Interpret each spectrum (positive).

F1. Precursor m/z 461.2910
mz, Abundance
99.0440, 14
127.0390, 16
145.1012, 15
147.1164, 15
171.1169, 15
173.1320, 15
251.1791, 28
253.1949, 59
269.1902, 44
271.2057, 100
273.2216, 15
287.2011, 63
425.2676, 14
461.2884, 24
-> The ion is C27H41O6+. Likely class: Steroids and steroid derivatives. Confidence 0.93. RT 5.2 min.
Peak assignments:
- 461.2884 C27H41O6+ (precursor)
- 425.2676 C27H37O4+ loss of 2 H2O
- 287.2011 C19H27O2+
- 273.2216 C19H29O+
- 271.2057 C19H27O+
- 269.1902 C19H25O+
- 253.1949 C19H25+
- 251.1791 C19H23+
- 173.1320 C13H17+
- 171.1169 C13H15+
- 147.1164 C11H15+
- 145.1012 C11H13+
- 127.0390 C6H7O3+
- 99.0440 C5H7O2+

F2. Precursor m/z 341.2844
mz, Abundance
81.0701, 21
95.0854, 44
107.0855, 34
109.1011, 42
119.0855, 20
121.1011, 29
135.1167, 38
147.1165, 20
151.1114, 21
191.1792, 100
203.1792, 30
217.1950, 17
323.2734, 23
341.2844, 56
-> Level 3: related to the [M+H-H2O]+ ion of Allobetulin, CC1(C)CCC23CCC4(C)C(CCC5C6(C)CCC(O)C(C)(C)C6CCC54C)C2C1OC3, with -C6H12 (-84.0939 Da). That gives C24H37O+. Treat the relationship as a lead only. RT 5.3 min.
Peak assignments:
- 341.2844 C24H37O+ (precursor)
- 323.2734 C24H35+ loss of H2O
- 217.1950 C16H25+
- 203.1792 C15H23+
- 191.1792 C14H23+
- 151.1114 C10H15O+
- 147.1165 C11H15+
- 135.1167 C10H15+
- 121.1011 C9H13+
- 119.0855 C9H11+
- 109.1011 C8H13+
- 107.0855 C8H11+
- 95.0854 C7H11+
- 81.0701 C6H9+

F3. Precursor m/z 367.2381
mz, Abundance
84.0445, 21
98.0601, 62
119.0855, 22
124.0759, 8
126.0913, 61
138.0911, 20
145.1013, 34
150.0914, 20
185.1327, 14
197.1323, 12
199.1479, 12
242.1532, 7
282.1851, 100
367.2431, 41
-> Ion formula probably C23H31N2O2+. Confidence 0.66. RT 5.2 min.
Peak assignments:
- 282.1851 C19H24NO+ loss of C4H7NO
- 242.1532 C16H20NO+
- 199.1479 C15H19+
- 197.1323 C15H17+
- 185.1327 C14H17+
- 150.0914 C9H12NO+
- 145.1013 C11H13+
- 138.0911 C8H12NO+
- 126.0913 C7H12NO+
- 124.0759 C7H10NO+
- 119.0855 C9H11+
- 98.0601 C5H8NO+
- 84.0445 C4H6NO+

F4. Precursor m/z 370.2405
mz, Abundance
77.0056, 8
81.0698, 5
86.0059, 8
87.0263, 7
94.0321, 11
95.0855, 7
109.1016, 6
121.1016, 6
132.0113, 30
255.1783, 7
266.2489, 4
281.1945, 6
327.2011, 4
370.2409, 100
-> Ion formula probably C20H36NO3S+. Confidence 0.62. RT 5.1 min.
Peak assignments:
- 370.2409 C20H36NO3S+ (precursor)
- 255.1783 C15H27OS+
- 132.0113 C4H6NO2S+
- 121.1016 C9H13+
- 109.1016 C8H13+
- 95.0855 C7H11+
- 94.0321 C2H8NOS+
- 87.0263 C4H7S+
- 86.0059 C3H4NS+
- 81.0698 C6H9+
- 77.0056 C2H5OS+

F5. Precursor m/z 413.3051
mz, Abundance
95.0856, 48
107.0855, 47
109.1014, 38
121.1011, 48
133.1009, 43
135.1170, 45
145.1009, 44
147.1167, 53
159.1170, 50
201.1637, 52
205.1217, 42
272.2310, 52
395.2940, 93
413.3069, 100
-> Level 3: related to the [M+H-2H2O]+ ion of Obeticholic acid, CCC1C(O)C2C3CCC(C(C)CCC(=O)O)C3(C)CCC2C2(C)CCC(O)CC12, with +CO (+27.9949 Da). That gives C27H41O3+. Treat the relationship as a lead only. RT 5.2 min.
Peak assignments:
- 413.3069 C27H41O3+ (precursor)
- 205.1217 C13H17O2+
- 201.1637 C15H21+
- 159.1170 C12H15+
- 147.1167 C11H15+
- 145.1009 C11H13+
- 135.1170 C10H15+
- 133.1009 C10H13+
- 121.1011 C9H13+
- 109.1014 C8H13+
- 107.0855 C8H11+
- 95.0856 C7H11+

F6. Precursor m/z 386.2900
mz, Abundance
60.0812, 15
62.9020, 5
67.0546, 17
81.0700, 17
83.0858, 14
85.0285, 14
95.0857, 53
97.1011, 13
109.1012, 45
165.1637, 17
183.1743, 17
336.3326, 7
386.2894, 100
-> The ion is C21H40NO5+. Confidence 1.00. RT 5.2 min.
Peak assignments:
- 386.2894 C21H40NO5+ (precursor)
- 183.1743 C12H23O+
- 165.1637 C12H21+
- 109.1012 C8H13+
- 97.1011 C7H13+
- 95.0857 C7H11+
- 85.0285 C4H5O2+
- 83.0858 C6H11+
- 81.0700 C6H9+
- 67.0546 C5H7+
- 60.0812 C3H10N+

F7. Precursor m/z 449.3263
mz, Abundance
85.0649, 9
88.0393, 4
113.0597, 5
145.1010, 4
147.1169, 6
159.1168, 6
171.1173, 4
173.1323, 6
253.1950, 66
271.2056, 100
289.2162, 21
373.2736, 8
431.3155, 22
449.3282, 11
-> Ion C27H45O5+, likely [M+H]+ of C27H44O5; structure open. Likely class: Steroids and steroid derivatives. Confidence 0.97. RT 5.2 min.
Peak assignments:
- 449.3282 C27H45O5+ (precursor)
- 431.3155 C27H43O4+ loss of H2O
- 373.2736 C24H37O3+ loss of C3H8O2
- 289.2162 C19H29O2+
- 271.2056 C19H27O+
- 173.1323 C13H17+
- 171.1173 C13H15+
- 159.1168 C12H15+
- 147.1169 C11H15+
- 145.1010 C11H13+
- 113.0597 C6H9O2+
- 85.0649 C5H9O+

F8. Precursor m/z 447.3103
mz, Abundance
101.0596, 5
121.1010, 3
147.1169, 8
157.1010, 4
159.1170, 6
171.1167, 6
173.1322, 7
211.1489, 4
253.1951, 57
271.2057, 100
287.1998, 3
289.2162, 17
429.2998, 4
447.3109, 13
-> The ion is C27H43O5+. Likely class: Steroids and steroid derivatives. Confidence 1.00. RT 4.8 min.
Peak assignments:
- 447.3109 C27H43O5+ (precursor)
- 289.2162 C19H29O2+
- 271.2057 C19H27O+
- 253.1951 C19H25+
- 173.1322 C13H17+
- 171.1167 C13H15+
- 159.1170 C12H15+
- 147.1169 C11H15+
- 101.0596 C5H9O2+

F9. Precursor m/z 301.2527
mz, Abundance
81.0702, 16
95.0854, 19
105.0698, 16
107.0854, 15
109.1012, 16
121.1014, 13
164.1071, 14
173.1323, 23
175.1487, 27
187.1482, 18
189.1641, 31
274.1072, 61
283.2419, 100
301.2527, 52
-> The ion is C21H33O+. Likely class: Steroids and steroid derivatives. Confidence 1.00. RT 5.4 min.
Peak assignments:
- 301.2527 C21H33O+ (precursor)
- 283.2419 C21H31+ loss of H2O
- 189.1641 C14H21+
- 187.1482 C14H19+
- 175.1487 C13H19+
- 173.1323 C13H17+
- 121.1014 C9H13+
- 109.1012 C8H13+
- 107.0854 C8H11+
- 105.0698 C8H9+
- 95.0854 C7H11+
- 81.0702 C6H9+

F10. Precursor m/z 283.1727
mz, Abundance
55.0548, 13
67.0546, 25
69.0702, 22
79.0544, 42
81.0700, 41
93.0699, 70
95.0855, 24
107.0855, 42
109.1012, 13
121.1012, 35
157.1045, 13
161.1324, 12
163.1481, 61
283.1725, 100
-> The ion is C16H27O2S+. This ion alone may not settle the call. Confidence 0.91. RT 4.9 min.
Peak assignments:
- 283.1725 C16H27O2S+ (precursor)
- 163.1481 C12H19+
- 161.1324 C12H17+
- 157.1045 C9H17S+
- 121.1012 C9H13+
- 109.1012 C8H13+
- 107.0855 C8H11+
- 95.0855 C7H11+
- 93.0699 C7H9+
- 81.0700 C6H9+
- 79.0544 C6H7+
- 69.0702 C5H9+
- 67.0546 C5H7+
- 55.0548 C4H7+

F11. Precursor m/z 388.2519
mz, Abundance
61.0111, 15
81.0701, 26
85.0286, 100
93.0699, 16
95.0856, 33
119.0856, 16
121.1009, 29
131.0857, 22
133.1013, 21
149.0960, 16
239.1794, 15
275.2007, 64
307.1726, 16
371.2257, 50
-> The ion is C20H38NO4S+. This ion alone may not settle the call. Confidence 0.90. RT 4.8 min.
Peak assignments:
- 371.2257 C20H35O4S+ loss of NH3
- 307.1726 C18H27O2S+ loss of C2H11NO2
- 275.2007 C18H27O2+
- 239.1794 C18H23+
- 149.0960 C10H13O+
- 133.1013 C10H13+
- 131.0857 C10H11+
- 121.1009 C9H13+
- 119.0856 C9H11+
- 95.0856 C7H11+
- 93.0699 C7H9+
- 85.0286 C4H5O2+
- 81.0701 C6H9+
- 61.0111 C2H5S+

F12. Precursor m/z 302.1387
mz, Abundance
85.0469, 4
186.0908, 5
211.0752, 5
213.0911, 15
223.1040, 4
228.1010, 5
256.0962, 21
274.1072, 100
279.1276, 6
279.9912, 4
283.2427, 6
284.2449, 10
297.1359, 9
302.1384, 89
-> Ion C17H20NO4+, likely [M+H]+ of C17H19NO4; structure open. Confidence 0.95. RT 5.4 min.
Peak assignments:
- 302.1384 C17H20NO4+ (precursor)
- 274.1072 C15H16NO4+ loss of C2H4
- 256.0962 C15H14NO3+ loss of C2H6O
- 228.1010 C14H14NO2+ loss of C3H6O2
- 213.0911 C14H13O2+ loss of C3H7NO2
- 211.0752 C14H11O2+ loss of C3H9NO2
- 186.0908 C12H12NO+

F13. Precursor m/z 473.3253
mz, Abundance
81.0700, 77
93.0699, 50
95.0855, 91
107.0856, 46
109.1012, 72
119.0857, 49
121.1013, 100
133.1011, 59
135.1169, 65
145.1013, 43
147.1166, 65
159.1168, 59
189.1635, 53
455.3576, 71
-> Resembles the [M+H-H2O]+ spectrum of alisol A 24-acetate (CC(=O)OC(C(O)CC(C)C1=C2CC(O)C3C4(C)CCC(=O)C(C)(C)C4CCC3(C)C2(C)CC1)C(C)(C)O, m/z 515.3731); the precursor differs by -C3H6. Ion formula C29H45O5+. Treat the relationship as a lead only. RT 5.0 min.
Peak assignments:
- 189.1635 C14H21+
- 159.1168 C12H15+
- 147.1166 C11H15+
- 145.1013 C11H13+
- 135.1169 C10H15+
- 133.1011 C10H13+
- 121.1013 C9H13+
- 119.0857 C9H11+
- 109.1012 C8H13+
- 107.0856 C8H11+
- 95.0855 C7H11+
- 93.0699 C7H9+
- 81.0700 C6H9+

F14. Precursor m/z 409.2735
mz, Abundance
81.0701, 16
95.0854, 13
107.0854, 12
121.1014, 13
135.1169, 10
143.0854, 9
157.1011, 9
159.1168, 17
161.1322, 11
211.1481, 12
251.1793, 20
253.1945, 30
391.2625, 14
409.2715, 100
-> The ion is C27H37O3+. Confidence 0.99. RT 5.1 min.
Peak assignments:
- 409.2715 C27H37O3+ (precursor)
- 391.2625 C27H35O2+ loss of H2O
- 253.1945 C19H25+
- 251.1793 C19H23+
- 211.1481 C16H19+
- 161.1322 C12H17+
- 159.1168 C12H15+
- 157.1011 C12H13+
- 143.0854 C11H11+
- 135.1169 C10H15+
- 121.1014 C9H13+
- 107.0854 C8H11+
- 95.0854 C7H11+
- 81.0701 C6H9+

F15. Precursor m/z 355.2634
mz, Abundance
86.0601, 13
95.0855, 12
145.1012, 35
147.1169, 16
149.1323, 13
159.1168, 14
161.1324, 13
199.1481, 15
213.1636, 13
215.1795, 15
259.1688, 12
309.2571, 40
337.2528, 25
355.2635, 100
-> C24H38O4, seen as [M+H-2H2O]+. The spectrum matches 12-Ketolithocholic acid, CC(CCC(=O)O)C1CCC2C3CCC4CC(O)CCC4(C)C3CC(=O)C12C (MSI level 2). (Steroids and steroid derivatives). RT 5.2 min.
Peak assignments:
- 355.2635 C24H35O2+ (precursor)
- 337.2528 C24H33O+ loss of H2O
- 309.2571 C23H33+ loss of CH2O2
- 259.1688 C17H23O2+ loss of C7H12
- 215.1795 C16H23+
- 213.1636 C16H21+
- 199.1481 C15H19+
- 161.1324 C12H17+
- 159.1168 C12H15+
- 149.1323 C11H17+
- 147.1169 C11H15+
- 145.1012 C11H13+
- 95.0855 C7H11+

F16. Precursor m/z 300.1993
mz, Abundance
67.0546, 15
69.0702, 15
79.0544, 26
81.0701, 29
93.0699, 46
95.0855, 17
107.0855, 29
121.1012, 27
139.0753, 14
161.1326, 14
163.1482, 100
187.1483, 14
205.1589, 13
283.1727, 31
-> The ion is C16H30NO2S+. Confidence 0.93. RT 4.9 min.
Peak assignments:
- 283.1727 C16H27O2S+ loss of NH3
- 205.1589 C14H21O+ loss of C2H9NOS
- 187.1483 C14H19+
- 163.1482 C12H19+
- 161.1326 C12H17+
- 139.0753 C8H11O2+
- 121.1012 C9H13+
- 107.0855 C8H11+
- 95.0855 C7H11+
- 93.0699 C7H9+
- 81.0701 C6H9+
- 79.0544 C6H7+
- 69.0702 C5H9+
- 67.0546 C5H7+

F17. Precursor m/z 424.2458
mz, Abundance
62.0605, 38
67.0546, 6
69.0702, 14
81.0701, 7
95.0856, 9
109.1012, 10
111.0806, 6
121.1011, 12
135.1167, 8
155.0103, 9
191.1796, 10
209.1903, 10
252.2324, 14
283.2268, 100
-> Level 3: LPE 14:1 | C19H38NO7P | [M+H]+. The chain is known only by its carbons and double bonds. RT 5.4 min.
Peak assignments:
- 283.2268 C17H31O3+
- 252.2324 C16H30NO+
- 209.1903 C14H25O+
- 191.1796 C14H23+
- 155.0103 C3H8O5P+
- 135.1167 C10H15+
- 121.1011 C9H13+
- 111.0806 C7H11O+
- 109.1012 C8H13+
- 95.0856 C7H11+
- 81.0701 C6H9+
- 69.0702 C5H9+
- 67.0546 C5H7+
- 62.0605 C2H8NO+

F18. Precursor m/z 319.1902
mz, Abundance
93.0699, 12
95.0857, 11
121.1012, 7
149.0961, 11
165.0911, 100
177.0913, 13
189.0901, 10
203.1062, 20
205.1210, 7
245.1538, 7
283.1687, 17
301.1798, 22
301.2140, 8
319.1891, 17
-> The ion is C19H27O4+. Confidence 1.00. RT 5.0 min.
Peak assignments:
- 319.1891 C19H27O4+ (precursor)
- 301.1798 C19H25O3+ loss of H2O
- 283.1687 C19H23O2+ loss of 2 H2O
- 245.1538 C16H21O2+ loss of C3H6O2
- 203.1062 C13H15O2+
- 189.0901 C12H13O2+
- 177.0913 C11H13O2+
- 165.0911 C10H13O2+
- 149.0961 C10H13O+
- 121.1012 C9H13+
- 95.0857 C7H11+
- 93.0699 C7H9+

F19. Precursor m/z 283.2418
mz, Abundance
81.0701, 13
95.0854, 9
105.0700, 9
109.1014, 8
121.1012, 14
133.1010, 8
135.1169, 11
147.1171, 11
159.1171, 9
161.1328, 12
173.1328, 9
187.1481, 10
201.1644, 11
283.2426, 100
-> The ion is C21H31+. Confidence 0.95. RT 5.1 min.
Peak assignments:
- 283.2426 C21H31+ (precursor)
- 201.1644 C15H21+ loss of C6H10
- 187.1481 C14H19+ loss of C7H12
- 173.1328 C13H17+
- 161.1328 C12H17+
- 159.1171 C12H15+
- 147.1171 C11H15+
- 135.1169 C10H15+
- 133.1010 C10H13+
- 121.1012 C9H13+
- 109.1014 C8H13+
- 105.0700 C8H9+
- 95.0854 C7H11+
- 81.0701 C6H9+
Candidates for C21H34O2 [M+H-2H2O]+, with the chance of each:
- C=CC1CCC2C3C(O)CC4CC(O)CCC4(C)C3CCC12C 16%
- C=CC1CCC2C3CCC4CC(O)CCC4(C)C3CC(O)C12C 9%
- other 75%

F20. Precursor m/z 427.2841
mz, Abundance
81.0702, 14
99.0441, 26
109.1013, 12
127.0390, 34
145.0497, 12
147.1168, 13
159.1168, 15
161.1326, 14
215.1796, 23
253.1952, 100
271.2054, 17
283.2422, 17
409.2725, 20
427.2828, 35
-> The ion is C27H39O4+. Likely class: Steroids and steroid derivatives. Confidence 0.98. RT 5.2 min.
Peak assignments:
- 427.2828 C27H39O4+ (precursor)
- 409.2725 C27H37O3+ loss of H2O
- 283.2422 C21H31+
- 271.2054 C19H27O+
- 253.1952 C19H25+
- 215.1796 C16H23+
- 161.1326 C12H17+
- 159.1168 C12H15+
- 147.1168 C11H15+
- 145.0497 C6H9O4+
- 127.0390 C6H7O3+
- 109.1013 C8H13+
- 99.0441 C5H7O2+
- 81.0702 C6H9+

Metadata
Source given for the study: environmental samples
Instrument: Q Exactive
Study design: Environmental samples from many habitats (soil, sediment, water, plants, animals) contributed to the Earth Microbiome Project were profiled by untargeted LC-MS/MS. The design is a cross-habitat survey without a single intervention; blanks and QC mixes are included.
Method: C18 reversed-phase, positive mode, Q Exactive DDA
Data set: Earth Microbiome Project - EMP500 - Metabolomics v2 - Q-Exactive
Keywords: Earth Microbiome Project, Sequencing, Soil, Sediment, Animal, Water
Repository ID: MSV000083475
